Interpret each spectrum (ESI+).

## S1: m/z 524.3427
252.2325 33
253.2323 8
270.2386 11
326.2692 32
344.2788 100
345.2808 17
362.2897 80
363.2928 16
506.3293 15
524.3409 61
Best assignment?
Ion C25H50NO10+, likely [M+H]+ of C25H49NO10; structure open. Confidence 0.97. Eluted at 3.0 min.
Annotated peaks: 252.2325 = C16H30NO+; 326.2692 = C19H36NO3+; 344.2788 = C19H38NO4+; 362.2897 = C19H40NO5+; 506.3293 = C25H48NO9+; 524.3409 = C25H50NO10+ (precursor)

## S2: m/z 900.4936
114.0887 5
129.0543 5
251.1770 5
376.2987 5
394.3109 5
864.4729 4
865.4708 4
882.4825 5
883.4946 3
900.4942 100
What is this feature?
Ion C45H74NO17+, likely [M+H]+ of C45H73NO17; structure open. Class: Steroids and steroid derivatives. Confidence 0.95. Eluted at 3.0 min.
Annotated peaks: 129.0543 = C6H9O3+; 376.2987 = C27H38N+; 394.3109 = C27H40NO+; 864.4729 = C45H70NO15+; 882.4825 = C45H72NO16+; 900.4942 = C45H74NO17+ (precursor)
Ranked candidates for C45H73NO17 [M+H]+: Robeneoside B, CC1CCC2(NC1)OC1CC3C4CC=C5CC(OC6OC(CO)C(O)C(OC7OC(CO)C(O)C(O)C7O)C6OC6OC(C)C(O)C(O)C6O)CCC5(C)C4CC(O)C3(C)C1C2C: 14%; CC1OC(OC2C(CO)OC(OC3CCC4(C)C(=CCC5C4CC(O)C4(C)C5CC5OC6(CCC(CO)CN6)C(C)C54)C3)C(OC3OC(C)C(O)C(O)C3O)C2O)C(O)C(O)C1O: 3%; other: 83%

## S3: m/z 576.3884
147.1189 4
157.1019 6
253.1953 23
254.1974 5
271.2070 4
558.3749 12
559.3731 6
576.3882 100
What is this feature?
Ion C33H54NO7+, likely [M+H]+ of C33H53NO7; structure open. Confidence 0.96. Eluted at 3.3 min.
Annotated peaks: 157.1019 = C12H13+; 253.1953 = C19H25+; 271.2070 = C19H27O+; 558.3749 = C33H52NO6+; 576.3882 = C33H54NO7+ (precursor)
Ranked candidates for C33H53NO7 [M+H]+: 3beta-{O-glucopyranosyloxy}-22alphaN-spirosol-5-ene, CC1CCC2(NC1)OC1CC3C4CC=C5CC(OC6OC(CO)C(O)C(O)C6O)CCC5(C)C4CCC3(C)C1C2C: 45%; CC1CCC2(NC1)OC1CC3C4CC=C5CC(OC6C(O)C(O)OC(CO)C6O)CCC5(C)C4CCC3(C)C1C2C (in silico): 5%; CC1CC(O)C2C(C)C3C(CC4C5CC=C6CC(OC7OC(CO)C(O)C(O)C7O)CCC6(C)C5CCC43C)N2C1: 5%; other: 45%

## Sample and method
Organism or sample type: Solanum umbelliferum
Instrument: maXis
Material: stem
Method: maXis QTOF, C18, positive mode
Data set: 3D Nightshade MaXis
Keywords: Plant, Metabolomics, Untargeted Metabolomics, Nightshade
